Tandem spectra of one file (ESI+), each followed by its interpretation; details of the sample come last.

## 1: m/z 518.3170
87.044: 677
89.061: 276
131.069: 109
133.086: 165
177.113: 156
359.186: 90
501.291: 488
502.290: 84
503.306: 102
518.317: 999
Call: Main product ions: 501.291 C22H45O12+, 133.086 C6H13O3+, 89.061 C4H9O2+, 87.044 C4H7O2+. Ion C22H48NO12+, likely [M+NH4]+ of C22H44O12; structure open. tR 186 s.
Candidates for C22H44O12 [M+NH4]+, with the chance of each: CC(=O)OCCOCCOCCOCCOCCOCCOCCOCCOCCOCCO (in silico), p=11% | COC(=O)CCOCCOCCOCCOCCOCCOCCOCCOCCOCCO, p=8% | not listed, p=81%

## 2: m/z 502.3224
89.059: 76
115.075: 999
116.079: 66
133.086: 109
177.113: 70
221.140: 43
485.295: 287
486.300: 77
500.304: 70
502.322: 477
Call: Fragments: 485.295 C22H45O11+, 133.086 C6H13O3+, 115.075 C6H11O2+, 89.059 C4H9O2+. Ion C22H48NO11+, likely [M+NH4]+ of C22H44O11; structure open. tR 216 s.
Candidates for C22H44O11 [M+NH4]+, with the chance of each: CCCC(=O)OCCOCCOCCOCCOCCOCCOCCOCCOCCO, p=41% | C=COCCOCCOCCOCCOCCOCCOCCOCCOCCOCCO, p=4% | CC(C)C(=O)OCCOCCOCCOCCOCCOCCOCCOCCOCCO (in silico), p=4% | not listed, p=51%

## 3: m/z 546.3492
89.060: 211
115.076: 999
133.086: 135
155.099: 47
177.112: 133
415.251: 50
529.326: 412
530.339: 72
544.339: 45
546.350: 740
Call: The ion is C24H52NO12+. tR 220 s.

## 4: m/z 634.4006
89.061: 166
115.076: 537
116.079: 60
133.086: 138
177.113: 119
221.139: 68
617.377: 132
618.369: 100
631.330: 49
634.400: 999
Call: Ion C28H60NO14+, likely [M+NH4]+ of C28H56O14; structure open. tR 226 s.
Candidates for C28H56O14 [M+NH4]+, with the chance of each: CCCC(=O)OCCOCCOCCOCCOCCOCCOCCOCCOCCOCCOCCOCCO, p=48% | CC(C)C(=O)OCCOCCOCCOCCOCCOCCOCCOCCOCCOCCOCCOCCO (in silico), p=4% | not listed, p=48%

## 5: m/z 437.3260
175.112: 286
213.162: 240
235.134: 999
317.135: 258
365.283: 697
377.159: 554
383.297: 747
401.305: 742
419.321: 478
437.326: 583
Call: Assigned ions: 401.305 C26H41O3+, 383.297 C26H39O2+, 365.283 C26H37O+, 235.134 C14H19O3+, 175.112 C12H15O+. The ion is C26H45O5+. Class: Steroids and steroid derivatives. tR 254 s.
Candidates for C26H44O5 [M+H]+, with the chance of each: CCC1C(O)C2C3CCC(C(C)CCC(=O)O)C3(C)CC(O)C2C2(C)CCC(O)CC12, p=20% | CC(CCCCC(=O)O)C1CCC2C3C(O)C(O)C4CC(O)CCC4(C)C3CCC12C, p=7% | CCOC(=O)CCC(C)C1CCC2C3C(O)C(O)C4CC(O)CCC4(C)C3CCC12C, p=7% | not listed, p=66%

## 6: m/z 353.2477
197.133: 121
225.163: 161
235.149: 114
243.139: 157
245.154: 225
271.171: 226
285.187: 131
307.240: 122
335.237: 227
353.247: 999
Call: Main product ions: 335.237 C24H31O+, 271.171 C18H23O2+, 245.154 C16H21O2+. The ion is C24H33O2+. Class: Steroids and steroid derivatives. Possibly formed in the source. tR 260 s.

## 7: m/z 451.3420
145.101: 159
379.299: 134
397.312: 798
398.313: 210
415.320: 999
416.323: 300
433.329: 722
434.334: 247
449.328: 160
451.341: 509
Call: The ion is C27H47O5+. Class: Steroids and steroid derivatives. tR 266 s.

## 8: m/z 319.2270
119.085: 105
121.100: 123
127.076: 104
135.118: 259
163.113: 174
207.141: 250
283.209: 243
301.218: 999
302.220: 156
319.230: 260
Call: The ion is C20H31O3+. tR 274 s.

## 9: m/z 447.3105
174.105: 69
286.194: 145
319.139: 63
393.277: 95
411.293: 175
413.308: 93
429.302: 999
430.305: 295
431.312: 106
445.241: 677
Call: The ion is C27H43O5+. Class: Steroids and steroid derivatives. tR 296 s.

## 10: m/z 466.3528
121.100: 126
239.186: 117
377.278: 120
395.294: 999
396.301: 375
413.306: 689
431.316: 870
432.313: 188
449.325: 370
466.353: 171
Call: The ion is C27H48NO5+. Class: Steroids and steroid derivatives. tR 308 s.

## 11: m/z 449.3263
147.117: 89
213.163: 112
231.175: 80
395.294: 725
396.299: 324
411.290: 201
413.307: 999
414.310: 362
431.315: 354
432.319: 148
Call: The ion is C27H45O5+. Class: Steroids and steroid derivatives. tR 310 s.

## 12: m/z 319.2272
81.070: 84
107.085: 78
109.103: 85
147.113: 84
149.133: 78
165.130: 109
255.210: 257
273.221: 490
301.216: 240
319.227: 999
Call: The ion is C20H31O3+. Class: Prenol lipids. tR 317 s.
Candidates for C20H30O3 [M+H]+, with the chance of each: Steviol, C=C1CC23CCC4C(C)(C(=O)O)CCCC4(C)C2CCC1(O)C3, p=26% | Isosteviol, CC12CCC3C(CCC4C(C)(C(=O)O)CCCC34C)(CC1=O)C2, p=14% | C=C1CC23CCC4C(C)(C(=O)O)CCCC4(C)C2CC(O)C1C3, p=4% | not listed, p=56%

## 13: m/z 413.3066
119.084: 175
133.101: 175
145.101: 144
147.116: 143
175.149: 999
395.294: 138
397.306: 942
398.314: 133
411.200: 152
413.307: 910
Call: The ion is C27H41O3+. tR 328 s.
Candidates for C27H40O3 [M+H]+, with the chance of each: Calcipotriol, C=C1C(=CC=C2CCCC3(C)C2CCC3C(C)C=CC(O)C2CC2)CC(O)CC1O, p=7% | CC(=O)OC1CCC2(C)C(=CCC3C2CCC2(C)C3CC3CCCCC32C(C)=O)C1, p=4% | not listed, p=89%

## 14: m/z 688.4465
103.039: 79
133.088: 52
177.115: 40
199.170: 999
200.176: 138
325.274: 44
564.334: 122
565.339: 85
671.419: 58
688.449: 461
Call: Ion C32H66NO14+, likely [M+NH4]+ of C32H62O14; structure open. Class: Carboxylic acids and derivatives. tR 338 s.
Candidates for C32H62O14 [M+NH4]+, with the chance of each: CCCCCCCCCC(=O)OCCOCCOCCOCCOCCOCCOCCOCCOCCOCCOCC(=O)O, p=50% | CCCCCCCCCC(=O)OCCOC(=O)COCCOCCOCCOCCOCCOCCOCCOCCOCCO (in silico), p=5% | not listed, p=45%

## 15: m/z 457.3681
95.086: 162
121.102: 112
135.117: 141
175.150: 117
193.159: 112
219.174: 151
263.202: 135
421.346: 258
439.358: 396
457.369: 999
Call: Ion C30H49O3+, likely [M+H]+ of C30H48O3; structure open. tR 342 s.

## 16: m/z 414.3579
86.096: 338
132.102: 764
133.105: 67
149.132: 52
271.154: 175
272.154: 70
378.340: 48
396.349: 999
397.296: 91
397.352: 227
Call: Fragment formulas: 396.349 C24H46NO3+, 132.102 C6H14NO2+. The ion is C24H48NO4+. Class: Carboxylic acids and derivatives. tR 392 s.

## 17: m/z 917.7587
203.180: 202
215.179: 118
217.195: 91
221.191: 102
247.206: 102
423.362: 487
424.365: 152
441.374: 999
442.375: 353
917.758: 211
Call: Assigned ions: 441.374 C30H49O2+, 423.362 C30H47O+, 215.179 C16H23+, 203.180 C15H23+. The ion is C60H101O6+. tR 393 s.

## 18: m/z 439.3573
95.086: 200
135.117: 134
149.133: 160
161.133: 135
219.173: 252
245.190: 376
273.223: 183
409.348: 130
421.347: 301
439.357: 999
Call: The ion is C30H47O2+. tR 401 s.

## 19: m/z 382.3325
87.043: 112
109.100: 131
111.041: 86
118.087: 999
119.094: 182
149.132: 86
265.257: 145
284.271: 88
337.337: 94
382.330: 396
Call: Ion C23H44NO3+, likely [M+H]+ of C23H43NO3; structure open. Class: Carboxylic acids and derivatives. tR 452 s.

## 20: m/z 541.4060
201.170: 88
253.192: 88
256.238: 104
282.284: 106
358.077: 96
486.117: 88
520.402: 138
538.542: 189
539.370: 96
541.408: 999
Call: Not annotated. tR 516 s.

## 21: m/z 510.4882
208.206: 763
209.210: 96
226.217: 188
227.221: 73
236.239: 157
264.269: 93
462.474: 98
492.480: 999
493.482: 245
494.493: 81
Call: Peaks explained: 492.480 C32H62NO2+, 226.217 C14H28NO+, 208.206 C14H26N+. Ion C32H64NO3+, likely [M+H]+ of C32H63NO3; structure open. Class: Sphingolipids. tR 561 s.

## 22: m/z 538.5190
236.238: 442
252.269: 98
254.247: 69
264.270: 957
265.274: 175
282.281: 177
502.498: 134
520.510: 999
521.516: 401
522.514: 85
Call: Fragment formulas: 520.510 C34H66NO2+, 502.498 C34H64NO+, 282.281 C18H36NO+, 264.270 C18H34N+, 252.269 C17H34N+, 236.238 C16H30N+. Cer 34:1;O2, C34H67NO3, [M+H]+; ceramide by its class-specific fragments. Only the total of carbons and double bonds is known. tR 593 s.

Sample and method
Species: Homo sapiens
MS platform: maXis impact HD
Study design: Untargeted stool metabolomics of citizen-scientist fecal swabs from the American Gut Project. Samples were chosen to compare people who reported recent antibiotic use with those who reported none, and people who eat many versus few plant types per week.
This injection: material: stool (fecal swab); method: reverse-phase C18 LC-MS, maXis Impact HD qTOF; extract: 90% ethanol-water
Title: American Gut Phase 1 - Metabolomics
Tags: human, stool, fecal, metabolome
